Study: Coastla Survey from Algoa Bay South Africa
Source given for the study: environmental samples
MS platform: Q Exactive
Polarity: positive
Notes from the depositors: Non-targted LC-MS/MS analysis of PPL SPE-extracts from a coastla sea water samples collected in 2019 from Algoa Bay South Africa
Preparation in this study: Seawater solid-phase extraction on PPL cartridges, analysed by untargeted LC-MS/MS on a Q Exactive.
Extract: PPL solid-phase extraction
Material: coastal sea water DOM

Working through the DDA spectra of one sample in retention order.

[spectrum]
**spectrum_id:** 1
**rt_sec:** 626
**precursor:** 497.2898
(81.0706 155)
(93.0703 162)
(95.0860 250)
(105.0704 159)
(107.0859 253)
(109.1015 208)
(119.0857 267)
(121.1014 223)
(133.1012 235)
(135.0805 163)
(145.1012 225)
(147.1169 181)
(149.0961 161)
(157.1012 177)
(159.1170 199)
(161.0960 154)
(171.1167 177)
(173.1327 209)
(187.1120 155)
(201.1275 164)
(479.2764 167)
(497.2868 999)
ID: Not annotated.

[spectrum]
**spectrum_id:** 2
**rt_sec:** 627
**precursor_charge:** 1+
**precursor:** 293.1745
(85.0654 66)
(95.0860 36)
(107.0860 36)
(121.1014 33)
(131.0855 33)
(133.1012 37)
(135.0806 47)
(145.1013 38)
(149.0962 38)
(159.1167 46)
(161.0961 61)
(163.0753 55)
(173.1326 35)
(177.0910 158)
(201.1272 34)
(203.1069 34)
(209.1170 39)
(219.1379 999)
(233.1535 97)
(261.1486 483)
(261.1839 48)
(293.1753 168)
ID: Assigned ions: 261.1486 C16H21O3+, 219.1379 C14H19O2+, 177.0910 C11H13O2+. Composition C17H25O4+; not identified further.

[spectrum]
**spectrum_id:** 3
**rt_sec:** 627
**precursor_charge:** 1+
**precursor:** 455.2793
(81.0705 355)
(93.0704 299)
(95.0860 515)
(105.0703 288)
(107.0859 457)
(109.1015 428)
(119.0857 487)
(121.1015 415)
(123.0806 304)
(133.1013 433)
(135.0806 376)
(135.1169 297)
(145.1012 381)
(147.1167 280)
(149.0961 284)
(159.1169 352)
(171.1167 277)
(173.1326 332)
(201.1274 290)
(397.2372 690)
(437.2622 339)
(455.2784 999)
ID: Peaks explained: 397.2372 C25H33O4+, 119.0857 C9H11+, 109.1015 C8H13+, 107.0859 C8H11+, 95.0860 C7H11+, 81.0705 C6H9+. Tentative composition C28H39O5+.

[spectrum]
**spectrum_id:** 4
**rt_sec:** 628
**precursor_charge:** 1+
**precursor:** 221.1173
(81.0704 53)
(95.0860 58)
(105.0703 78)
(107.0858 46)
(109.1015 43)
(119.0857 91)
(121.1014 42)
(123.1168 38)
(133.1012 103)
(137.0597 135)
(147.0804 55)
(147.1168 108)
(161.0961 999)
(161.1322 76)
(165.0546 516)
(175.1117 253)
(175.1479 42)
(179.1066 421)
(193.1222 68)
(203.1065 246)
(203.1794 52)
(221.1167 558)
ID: Composition C13H17O3+; not identified further.

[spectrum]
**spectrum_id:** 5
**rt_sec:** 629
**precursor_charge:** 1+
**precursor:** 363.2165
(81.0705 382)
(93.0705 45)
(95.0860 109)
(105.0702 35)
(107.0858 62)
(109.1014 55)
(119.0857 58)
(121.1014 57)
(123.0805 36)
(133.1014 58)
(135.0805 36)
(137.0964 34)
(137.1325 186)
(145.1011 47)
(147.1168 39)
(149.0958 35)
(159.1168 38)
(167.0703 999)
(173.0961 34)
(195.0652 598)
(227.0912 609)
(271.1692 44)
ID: Ion C21H31O5+, likely [M+H]+ of C21H30O5; structure open.

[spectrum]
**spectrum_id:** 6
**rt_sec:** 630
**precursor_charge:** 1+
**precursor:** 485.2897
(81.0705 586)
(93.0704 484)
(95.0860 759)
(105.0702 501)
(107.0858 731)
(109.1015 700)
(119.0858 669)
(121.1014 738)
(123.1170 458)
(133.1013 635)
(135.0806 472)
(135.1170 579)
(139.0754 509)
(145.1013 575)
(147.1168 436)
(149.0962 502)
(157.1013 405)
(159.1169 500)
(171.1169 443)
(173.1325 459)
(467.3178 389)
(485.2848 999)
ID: Unassigned.

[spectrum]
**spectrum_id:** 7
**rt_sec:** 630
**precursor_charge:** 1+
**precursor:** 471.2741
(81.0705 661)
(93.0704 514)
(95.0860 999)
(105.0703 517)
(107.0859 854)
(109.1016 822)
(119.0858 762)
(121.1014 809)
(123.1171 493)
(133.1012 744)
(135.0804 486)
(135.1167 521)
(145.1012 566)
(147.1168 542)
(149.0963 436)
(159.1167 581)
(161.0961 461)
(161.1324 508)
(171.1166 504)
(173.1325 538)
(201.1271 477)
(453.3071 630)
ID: Composition C28H39O6+; not identified further.

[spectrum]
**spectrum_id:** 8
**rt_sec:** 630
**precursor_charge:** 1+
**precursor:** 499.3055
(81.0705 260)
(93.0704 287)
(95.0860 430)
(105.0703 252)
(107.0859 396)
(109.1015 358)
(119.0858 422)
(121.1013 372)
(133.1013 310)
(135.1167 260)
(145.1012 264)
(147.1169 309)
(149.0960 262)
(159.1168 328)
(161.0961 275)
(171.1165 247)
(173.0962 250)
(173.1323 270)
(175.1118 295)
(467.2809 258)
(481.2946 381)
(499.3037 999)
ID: Fragments: 481.2946 C30H41O5+, 119.0858 C9H11+, 107.0859 C8H11+, 95.0860 C7H11+. Composition C30H43O6+; not identified further.

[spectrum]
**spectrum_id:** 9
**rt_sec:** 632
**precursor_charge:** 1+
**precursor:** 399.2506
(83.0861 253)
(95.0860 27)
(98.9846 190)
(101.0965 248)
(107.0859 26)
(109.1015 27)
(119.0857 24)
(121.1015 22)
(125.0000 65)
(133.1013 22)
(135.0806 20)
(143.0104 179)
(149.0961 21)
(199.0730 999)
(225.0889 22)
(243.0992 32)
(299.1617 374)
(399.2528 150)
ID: C18H39O7P, [M+H]+: Tri(butoxyethyl)phosphate or an isomer (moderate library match). CCCCOCCOP(=O)(OCCOCCCC)OCCOCCCC. Compound class: Organic acids and derivatives > Organic phosphoric acids and derivatives.

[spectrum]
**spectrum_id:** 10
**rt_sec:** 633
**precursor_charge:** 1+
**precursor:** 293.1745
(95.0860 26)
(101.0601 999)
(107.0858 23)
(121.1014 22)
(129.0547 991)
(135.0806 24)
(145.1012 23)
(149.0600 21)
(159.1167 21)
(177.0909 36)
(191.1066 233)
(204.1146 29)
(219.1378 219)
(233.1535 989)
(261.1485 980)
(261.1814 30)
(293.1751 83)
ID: Ion C17H25O4+, likely [M+H]+ of C17H24O4; structure open.
Ranked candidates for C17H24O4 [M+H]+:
  COC(=O)CCCC(=O)c1cc(C(C)C)c(OC)cc1C 11%
  methyl 5-(4-ethoxy-2,3,6-trimethylphenyl)-5-oxopentanoate, CCOc1cc(C)c(C(=O)CCCC(=O)OC)c(C)c1C 6%
  other 83%

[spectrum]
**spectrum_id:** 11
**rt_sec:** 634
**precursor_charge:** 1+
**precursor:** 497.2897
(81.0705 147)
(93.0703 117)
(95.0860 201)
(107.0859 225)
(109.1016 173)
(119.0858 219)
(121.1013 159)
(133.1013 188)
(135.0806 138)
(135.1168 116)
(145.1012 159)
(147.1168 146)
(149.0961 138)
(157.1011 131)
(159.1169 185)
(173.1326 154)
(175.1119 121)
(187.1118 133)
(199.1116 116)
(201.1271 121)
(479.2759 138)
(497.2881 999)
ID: Main product ions: 119.0858 C9H11+, 107.0859 C8H11+, 95.0860 C7H11+. Composition C30H41O6+; not identified further.

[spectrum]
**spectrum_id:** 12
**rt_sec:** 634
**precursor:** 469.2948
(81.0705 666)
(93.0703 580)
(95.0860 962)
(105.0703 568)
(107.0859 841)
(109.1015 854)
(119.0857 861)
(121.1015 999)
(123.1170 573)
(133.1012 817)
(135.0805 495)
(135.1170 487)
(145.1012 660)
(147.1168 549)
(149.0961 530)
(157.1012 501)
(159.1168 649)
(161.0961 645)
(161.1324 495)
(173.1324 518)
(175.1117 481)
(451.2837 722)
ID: No confident match or formula.

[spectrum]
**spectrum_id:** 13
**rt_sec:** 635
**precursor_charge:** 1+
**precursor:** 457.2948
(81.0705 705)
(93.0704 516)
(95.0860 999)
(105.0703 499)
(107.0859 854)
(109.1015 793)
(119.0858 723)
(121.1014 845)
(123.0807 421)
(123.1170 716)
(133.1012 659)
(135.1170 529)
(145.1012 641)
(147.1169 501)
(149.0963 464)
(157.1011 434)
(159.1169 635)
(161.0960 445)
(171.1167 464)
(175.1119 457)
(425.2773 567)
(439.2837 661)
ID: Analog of 11-Anhydro-16-oxoalisol A (CC(CC(O)C(O)C(C)(C)O)C1=C2C=CC3C4(C)CCC(=O)C(C)(C)C4CCC3(C)C2(C)CC1=O); mass difference -30.0470, -C2H6. Ion C28H41O5+, neutral C28H40O5. The link is tentative.

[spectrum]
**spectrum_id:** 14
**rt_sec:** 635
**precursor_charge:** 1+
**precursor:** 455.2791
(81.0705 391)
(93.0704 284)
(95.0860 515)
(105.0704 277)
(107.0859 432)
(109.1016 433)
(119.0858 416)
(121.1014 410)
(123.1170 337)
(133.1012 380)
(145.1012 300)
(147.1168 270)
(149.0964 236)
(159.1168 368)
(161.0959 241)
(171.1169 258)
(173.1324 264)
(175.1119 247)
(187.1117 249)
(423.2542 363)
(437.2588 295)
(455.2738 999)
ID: Fragments: 109.1016 C8H13+, 107.0859 C8H11+, 95.0860 C7H11+. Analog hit: 5-[5-(acetyloxymethyl)-1,2,4a-trimethyl-7-oxo-3,4,8,8a-tetrahydro-2H-naphthalen-1-yl]-3-methylpentanoic acid | CC(=O)OCC1=CC(=O)CC2C1(C)CCC(C)C2(C)CCC(C)CC(=O)O | [M+H]+ | delta +76.0313 | +C6H4. Ion C28H39O5+, neutral C28H38O5. Treat the relationship as a lead only.

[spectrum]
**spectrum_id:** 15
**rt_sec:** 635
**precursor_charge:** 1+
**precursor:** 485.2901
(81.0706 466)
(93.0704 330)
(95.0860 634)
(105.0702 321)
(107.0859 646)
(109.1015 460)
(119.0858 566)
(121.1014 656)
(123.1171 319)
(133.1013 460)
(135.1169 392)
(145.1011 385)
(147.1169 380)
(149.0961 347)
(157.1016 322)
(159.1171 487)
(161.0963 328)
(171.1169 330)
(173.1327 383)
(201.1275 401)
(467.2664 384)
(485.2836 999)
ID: Level 3: related to the [M+H]+ ion of 5-(4-acetyloxy-3-hydroxy-2,5,5,8a-tetramethyl-3,4,4a,6,7,8-hexahydronaphthalen-1-yl)-3-methylpentanoic acid, CC(=O)OC1C(O)C(C)=C(CCC(C)CC(=O)O)C2(C)CCCC(C)(C)C12, with +C7H4O (+104.0262 Da). So [M+H]+ of C29H40O6. The link is tentative.

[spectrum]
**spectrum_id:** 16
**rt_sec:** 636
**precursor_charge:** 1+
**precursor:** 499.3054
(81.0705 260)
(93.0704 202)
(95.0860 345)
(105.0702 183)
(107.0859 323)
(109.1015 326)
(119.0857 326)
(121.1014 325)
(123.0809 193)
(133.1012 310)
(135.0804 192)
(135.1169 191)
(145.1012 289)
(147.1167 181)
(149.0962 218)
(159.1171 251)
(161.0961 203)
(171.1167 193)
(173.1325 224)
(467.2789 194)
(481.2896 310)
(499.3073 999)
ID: Composition C30H43O6+; not identified further.

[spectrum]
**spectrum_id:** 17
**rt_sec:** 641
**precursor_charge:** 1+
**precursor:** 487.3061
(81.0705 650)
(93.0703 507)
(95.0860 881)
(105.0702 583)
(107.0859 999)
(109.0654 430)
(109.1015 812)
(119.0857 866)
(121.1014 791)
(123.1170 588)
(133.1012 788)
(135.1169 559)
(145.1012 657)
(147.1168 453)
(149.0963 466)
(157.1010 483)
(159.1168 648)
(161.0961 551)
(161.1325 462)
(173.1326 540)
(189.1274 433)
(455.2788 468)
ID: Peaks explained: 107.0859 C8H11+, 95.0860 C7H11+. Tentative composition C29H43O6+.

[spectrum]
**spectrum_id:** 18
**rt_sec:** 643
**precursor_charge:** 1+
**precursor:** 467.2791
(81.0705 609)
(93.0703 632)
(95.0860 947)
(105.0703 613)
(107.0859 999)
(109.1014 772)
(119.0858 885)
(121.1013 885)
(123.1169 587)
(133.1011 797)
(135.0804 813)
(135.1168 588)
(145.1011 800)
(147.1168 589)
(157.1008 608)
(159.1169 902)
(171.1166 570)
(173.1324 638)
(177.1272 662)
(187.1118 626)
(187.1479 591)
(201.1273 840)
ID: Composition C29H39O5+; not identified further.

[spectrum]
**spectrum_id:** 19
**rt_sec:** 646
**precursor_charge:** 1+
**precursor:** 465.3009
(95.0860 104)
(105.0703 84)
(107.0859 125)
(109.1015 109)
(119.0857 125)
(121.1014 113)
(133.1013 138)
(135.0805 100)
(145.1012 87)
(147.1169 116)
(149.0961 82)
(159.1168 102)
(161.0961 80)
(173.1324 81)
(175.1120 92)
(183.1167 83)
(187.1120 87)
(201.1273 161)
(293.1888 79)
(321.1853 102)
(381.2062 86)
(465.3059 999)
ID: Not annotated.

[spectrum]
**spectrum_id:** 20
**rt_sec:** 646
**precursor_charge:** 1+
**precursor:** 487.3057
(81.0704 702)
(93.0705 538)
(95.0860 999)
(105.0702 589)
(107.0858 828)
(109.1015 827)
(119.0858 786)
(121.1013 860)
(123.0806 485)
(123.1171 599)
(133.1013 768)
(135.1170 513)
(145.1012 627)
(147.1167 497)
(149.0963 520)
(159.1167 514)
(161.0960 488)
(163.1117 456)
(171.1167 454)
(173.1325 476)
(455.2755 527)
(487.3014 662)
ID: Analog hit: Alisol C monoacetate | CC(=O)OC(CC(C)C1=C2CC(O)C3C4(C)CCC(=O)C(C)(C)C4CCC3(C)C2(C)CC1=O)C1OC1(C)C | [M+H]+ | delta -42.0470 | -C3H6. Likely C29H42O6, observed as [M+H]+. The scaffold is a hypothesis.

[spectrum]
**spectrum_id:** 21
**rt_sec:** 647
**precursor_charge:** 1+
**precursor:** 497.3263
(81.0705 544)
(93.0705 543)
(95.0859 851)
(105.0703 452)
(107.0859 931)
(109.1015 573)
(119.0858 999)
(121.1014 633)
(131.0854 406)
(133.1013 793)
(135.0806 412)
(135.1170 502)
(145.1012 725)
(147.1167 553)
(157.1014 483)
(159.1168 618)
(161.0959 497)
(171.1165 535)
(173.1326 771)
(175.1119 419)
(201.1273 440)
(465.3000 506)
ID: Level 3: related to the [M+H]+ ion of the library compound, C#CCOC(=O)C1(C)CCC2(C)CCC3(C)C(=C2C1)CC(=O)C1C2(C)CCC(OC(C)=O)C(C)(C)C2CCC13C, with -C4H6 (-54.0470 Da). So [M+H]+ of C31H44O5. Treat the relationship as a lead only.

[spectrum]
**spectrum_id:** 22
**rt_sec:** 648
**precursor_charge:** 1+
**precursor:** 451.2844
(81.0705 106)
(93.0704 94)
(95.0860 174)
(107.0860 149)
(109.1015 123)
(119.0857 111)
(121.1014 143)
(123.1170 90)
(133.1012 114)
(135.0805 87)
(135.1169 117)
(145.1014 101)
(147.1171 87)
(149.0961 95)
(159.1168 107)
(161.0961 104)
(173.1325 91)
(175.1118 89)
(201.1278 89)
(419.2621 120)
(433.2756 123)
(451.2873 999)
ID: Fragments: 135.1169 C10H15+, 119.0857 C9H11+, 109.1015 C8H13+, 107.0860 C8H11+, 95.0860 C7H11+, 81.0705 C6H9+. Tentative composition C29H39O4+.

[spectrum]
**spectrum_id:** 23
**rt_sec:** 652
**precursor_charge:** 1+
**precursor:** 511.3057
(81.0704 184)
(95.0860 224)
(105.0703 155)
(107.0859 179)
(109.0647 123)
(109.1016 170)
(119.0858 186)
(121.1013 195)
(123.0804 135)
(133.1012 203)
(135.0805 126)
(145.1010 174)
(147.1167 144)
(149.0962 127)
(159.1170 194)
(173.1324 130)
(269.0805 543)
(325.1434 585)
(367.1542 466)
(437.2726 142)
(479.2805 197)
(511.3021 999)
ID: Not annotated.

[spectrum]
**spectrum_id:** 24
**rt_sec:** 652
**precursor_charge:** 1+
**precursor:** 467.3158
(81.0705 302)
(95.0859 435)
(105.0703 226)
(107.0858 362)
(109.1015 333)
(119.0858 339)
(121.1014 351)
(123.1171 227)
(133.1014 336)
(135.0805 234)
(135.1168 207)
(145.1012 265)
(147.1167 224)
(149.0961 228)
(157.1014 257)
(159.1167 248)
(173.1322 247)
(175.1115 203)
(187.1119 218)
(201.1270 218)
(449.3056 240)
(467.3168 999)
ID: Main product ions: 173.1322 C13H17+, 119.0858 C9H11+, 109.1015 C8H13+, 107.0858 C8H11+, 95.0859 C7H11+, 81.0705 C6H9+. Level 3: related to the [M+H]+ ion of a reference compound, CC1(C(=O)O)CCC2(C)CCC3(C)C(=C2C1)CC(=O)C1C2(C)CCC(=O)C(C)(C)C2CCC13C, with -H2 (-2.0157 Da). So [M+H]+ of C30H42O4. The link is tentative.

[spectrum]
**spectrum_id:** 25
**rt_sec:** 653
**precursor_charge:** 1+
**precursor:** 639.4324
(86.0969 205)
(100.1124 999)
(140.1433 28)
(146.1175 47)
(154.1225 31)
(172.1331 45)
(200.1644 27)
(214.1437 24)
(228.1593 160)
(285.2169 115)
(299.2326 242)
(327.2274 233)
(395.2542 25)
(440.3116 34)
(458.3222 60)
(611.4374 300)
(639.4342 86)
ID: Peaks explained: 611.4374 C32H59N4O7+, 299.2326 C16H31N2O3+, 100.1124 C6H14N+. Ion C33H59N4O8+, likely [M+H]+ of C33H58N4O8; structure open.
Ranked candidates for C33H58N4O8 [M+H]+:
  Sporidesmolide-I, CC(C)CC1N=C(O)C(C(C)C)N=C(O)C(C(C)C)OC(=O)C(CC(C)C)N(C)C(=O)C(C(C)C)N=C(O)C(C(C)C)OC1=O 30%
  CC(C)CC1NC(=O)C(C(C)C)NC(=O)CC(C)COC(=O)C(CC(C)C)N(C)C(=O)C(C(C)C)NC(=O)C(C(C)C)OC1=O 15%
  other 55%
